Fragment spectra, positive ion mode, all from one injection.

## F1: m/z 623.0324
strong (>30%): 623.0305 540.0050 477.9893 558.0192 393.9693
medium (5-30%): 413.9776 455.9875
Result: No annotation. Retention time: 12.8 min.

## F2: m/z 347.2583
strong (>30%): 329.2473 [C22H33O2+ (H2O lost)] 95.0859 [C7H11+]
medium (5-30%): 330.2508 121.1014 [C9H13+] 107.0860 [C8H11+] 93.0703 [C7H9+] 231.1378 [C15H19O2+] 135.1163 [C10H15+] 149.1325 [C11H17+] 109.1013 [C8H13+] 163.1481 [C12H19+] 123.1170 [C9H15+] 137.1324 [C10H17+] 347.2581 [precursor] 81.0706 [C6H9+] 233.2267 [C17H29+] 177.1636 [C13H21+] 97.1010 [C7H13+] 219.1384 [C14H19O2+] 83.0858 [C6H11+] 105.0704 [C8H9+] 191.1058 [C12H15O2+] 119.0853 [C9H11+] 145.1015 [C11H13+]
weak (<5%): 133.1019 [C10H13+]
Result: Composition C22H35O3+; not identified further. Estimated probability 1.00. Retention time: 13.5 min.

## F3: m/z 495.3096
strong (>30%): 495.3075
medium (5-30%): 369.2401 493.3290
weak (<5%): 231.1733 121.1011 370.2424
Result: No confident match or formula. Retention time: 14.2 min.

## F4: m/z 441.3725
strong (>30%): 441.3720 [precursor] 423.3616 [C30H47O+ (H2O lost)] 121.1012 [C9H13+] 107.0857 [C8H11+] 135.1169 [C10H15+] 109.1013 [C8H13+] 147.1164 [C11H15+] 95.0859 [C7H11+] 119.0854 [C9H11+] 133.1009 [C10H13+] 189.1632 [C14H21+] 161.1319 [C12H17+] 424.3646
medium (5-30%): 215.1785 [C16H23+] 105.0702 [C8H9+] 159.1164 [C12H15+] 93.0702 [C7H9+] 127.1116 [C8H15O+] 123.1167 [C9H15+] 175.1479 [C13H19+] 203.1788 [C15H23+] 187.1478 [C14H19+] 145.1006 [C11H13+] 149.1322 [C11H17+] 173.1321 [C13H17+] 201.1631 [C15H21+] 81.0704 [C6H9+] 217.1949 [C16H25+] 233.1893 [C16H25O+] 207.1737 [C14H23O+] 301.2528 [C21H33O+] 213.1629 [C16H21+] 283.2415 [C21H31+] 269.1894 [C19H25O+] 191.1787 [C14H23+] 153.1273 [C10H17O+]
Result: Ion C30H49O2+, likely [M+H]+ of C30H48O2; structure open. Likely class: Prenol lipids. Estimated probability 0.79. Retention time: 14.3 min.
Candidates, with the chance of each: Soyaspongenol C, CC1(C)C=CC2(C)CCC3(C)C(=CCC4C5(C)CCC(O)C(C)(CO)C5CCC43C)C2C1 as [M+H]+ 0.14; soyasapogenol B, CC1(C)CC(O)C2(C)CCC3(C)C(=CCC4C5(C)CCC(O)C(C)(CO)C5CCC43C)C2C1 as [M+H-H2O]+ 0.08; CC1C(=O)CCC2C1(C)CCC1C2(C)CCC2(C)C3CC(C)(CO)CCC3(CO)CCC12C as [M+H-H2O]+ 0.03; none of these 0.75

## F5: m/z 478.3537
strong (>30%): 135.1169 [C10H15+] 107.0856 [C8H11+] 121.1013 [C9H13+] 109.1013 [C8H13+] 459.3396 147.1169 [C11H15+] 161.0724 119.0856 [C9H11+] 95.0861 [C7H11+] 81.0706 [C6H9+] 189.1634 [C14H21+] 105.0702 [C8H9+] 159.1169 [C12H15+] 93.0703 [C7H9+] 161.1319 [C12H17+] 215.1793 [C16H23+] 123.1170 [C9H15+] 133.1019 [C10H13+] 127.1124 [C8H15O+]
medium (5-30%): 175.1483 [C13H19+] 478.3520 [precursor] 149.1327 [C11H17+] 173.1324 [C13H17+] 461.3378 203.1794 [C15H23+] 145.1009 [C11H13+] 460.3413 153.1270 [C10H17O+] 201.1640 [C15H21+] 187.1483 [C14H19+] 423.3624 207.1752 [C14H23O+] 441.3734 233.1897 [C16H25O+] 163.1480 [C12H19+] 125.0958 [C8H13O+]
Result: Composition C28H48NO5+; not identified further. Estimated probability 0.96. Retention time: 14.4 min.

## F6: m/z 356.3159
strong (>30%): 118.0861 [C5H12NO2+] 72.0812 [C4H10N+]
medium (5-30%): 356.3157 [precursor] 95.0855 [C7H11+] 265.2515 [C18H33O+ (C3H9NO2 lost)] 310.3107 [C20H40NO+ (CH2O2 lost)]
weak (<5%): 119.0897
Result: Composition C21H42NO3+; not identified further. Likely class: Carboxylic acids and derivatives. Estimated probability 0.99. Retention time: 14.5 min.
Candidates for C21H41NO3 [M+H]+, with the chance of each: N-Palmitoyl valine, CCCCCCCCCCCCCCCC(=O)NC(C(=O)O)C(C)C 0.16; none of these 0.84

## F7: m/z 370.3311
strong (>30%): 132.1017 [C6H14NO2+] 86.0967 [C5H12N+]
medium (5-30%): 370.3299 [precursor] 133.1047 324.3244 [C21H42NO+ (CH2O2 lost)] 87.0995
weak (<5%): 95.0856 [C7H11+] 85.1018
Result: Ion C22H44NO3+, likely [M+H]+ of C22H43NO3; structure open. Likely class: Carboxylic acids and derivatives. Estimated probability 0.99. Retention time: 15.1 min.
Candidates for C22H43NO3 [M+H]+, with the chance of each: Leu-C16:0, CCCCCCCCCCCCCCCC(=O)NC(CC(C)C)C(=O)O 0.30; N-Palmitoyl isoleucine, CCCCCCCCCCCCCCCC(=O)NC(C(=O)O)C(C)CC 0.09; none of these 0.61

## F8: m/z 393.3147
strong (>30%): 375.3040 [C28H39+ (H2O lost)]
medium (5-30%): 376.3075 157.1006 [C12H13+] 209.1313 [C16H17+] 223.1473 [C17H19+] 195.1165 [C15H15+] 377.3162 183.1163 [C14H15+] 211.1475 [C16H19+] 109.1011 [C8H13+] 197.1317 [C15H17+] 235.1471 [C18H19+] 249.1630 [C19H21+] 393.3145 [precursor] 250.1698 95.0860 [C7H11+] 221.1310 175.1112 [C12H15O+] 251.1777 81.0699 [C6H9+] 196.1216
weak (<5%): 181.1000 [C14H13+] 207.1167 [C16H15+] 391.3287 373.2878 169.1002 [C13H13+] 123.1169 [C9H15+] 171.1166 [C13H15+] 199.1470 [C15H19+] 291.2103 [C22H27+] 237.1627 [C18H21+] 159.1163 [C12H15+] 210.1380 225.1629 215.1425 107.0858
Result: Tentative composition C28H41O+. Estimated probability 0.78. Retention time: 15.1 min.

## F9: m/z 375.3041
strong (>30%): 375.3042 [precursor] 157.1008 [C12H13+]
medium (5-30%): 223.1477 [C17H19+] 195.1162 [C15H15+] 159.1165 [C12H15+] 209.1317 [C16H17+] 95.0857 [C7H11+] 249.1629 [C19H21+] 197.1313 [C15H17+] 250.1705 [C19H22+•] 142.0769 [C11H10+•] 109.1012 [C8H13+] 235.1478 [C18H19+] 183.1164 [C14H15+] 158.1043 81.0701 [C6H9+] 373.2730 221.1325 [C17H17+] 155.0849 [C12H11+] 107.0865 181.1000
weak (<5%): 211.1471 [C16H19+] 251.1766 123.1177 196.1214 208.1232 171.1166 [C13H15+] 97.1013 [C7H13+] 93.0702 [C7H9+] 207.1173 [C16H15+] 224.1521
Result: Composition C28H39+; not identified further. Estimated probability 0.92. Retention time: 15.1 min.

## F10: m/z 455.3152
strong (>30%): 329.2468 [C22H33O2+]
medium (5-30%): 330.2504 109.0648 [C7H9O+] 95.0857 [C7H11+] 121.1006 [C9H13+] 149.1323 [C11H17+] 347.2577 [C22H35O3+] 107.0855 [C8H11+] 123.1166 [C9H15+] 135.1167 [C10H15+] 109.1015 [C8H13+] 163.1476 [C12H19+]
weak (<5%): 177.1633 [C13H21+] 93.0698 [C7H9+] 231.1374 [C15H19O2+] 97.1015 81.0704 137.1317 191.1059
Result: Tentative composition C29H43O4+. Estimated probability 0.66. Retention time: 15.5 min.

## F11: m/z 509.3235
strong (>30%): 509.3230 [precursor]
medium (5-30%): 369.2390 [C22H34NaO3+] 259.1659 [C15H24NaO2+]
weak (<5%): 370.2415 507.3091 85.0287 [C4H5O2+] 273.1823 [C16H26NaO2+] 260.1701
Result: Ion C30H46NaO5+, likely [M+Na]+ of C30H46O5; structure open. Estimated probability 0.98. Retention time: 15.7 min.

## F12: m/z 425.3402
strong (>30%): 425.3405 [precursor]
medium (5-30%): 407.3295 [C29H43O+ (H2O lost)] 173.0957 [C12H13O+] 423.3255 191.1055 [C12H15O2+] 95.0855 [C7H11+] 145.1005 [C11H13+] 107.0858 [C8H11+] 81.0703 [C6H9+] 121.1008 [C9H13+] 109.1011 [C8H13+] 93.0702 [C7H9+] 119.0854 [C9H11+] 133.1014 [C10H13+] 105.0698 [C8H9+] 131.0851 [C10H11+] 171.1163 [C13H15+] 157.1002 [C12H13+] 147.1164 [C11H15+] 199.1477 [C15H19+] 408.3339 135.1166 [C10H15+] 405.3145 161.1320 [C12H17+] 83.0858 [C6H11+] 97.1014 [C7H13+] 185.1313 143.0849 [C11H11+] 123.1160 [C9H15+] 137.1318 [C10H17+] 159.1170 [C12H15+] 183.1163 [C14H15+] 197.1320 [C15H17+]
weak (<5%): 69.0709 175.1108 [C12H15O+] 149.1316 [C11H17+]
Result: Ion C29H45O2+, likely [M+H]+ of C29H44O2; structure open. Likely class: Steroids and steroid derivatives. Estimated probability 0.76. Retention time: 15.9 min.

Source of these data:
Organism: Lamellodysidea (sponge)
Preparation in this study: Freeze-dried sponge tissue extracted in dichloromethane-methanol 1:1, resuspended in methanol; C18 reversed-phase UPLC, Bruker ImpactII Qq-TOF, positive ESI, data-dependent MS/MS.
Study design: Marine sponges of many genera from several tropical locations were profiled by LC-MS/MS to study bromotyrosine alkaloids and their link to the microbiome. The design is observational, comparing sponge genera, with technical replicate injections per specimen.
Extract: dichloromethane-methanol (1:1)
Material: frozen sponge tissue
Setting: Solomon Islands
Method: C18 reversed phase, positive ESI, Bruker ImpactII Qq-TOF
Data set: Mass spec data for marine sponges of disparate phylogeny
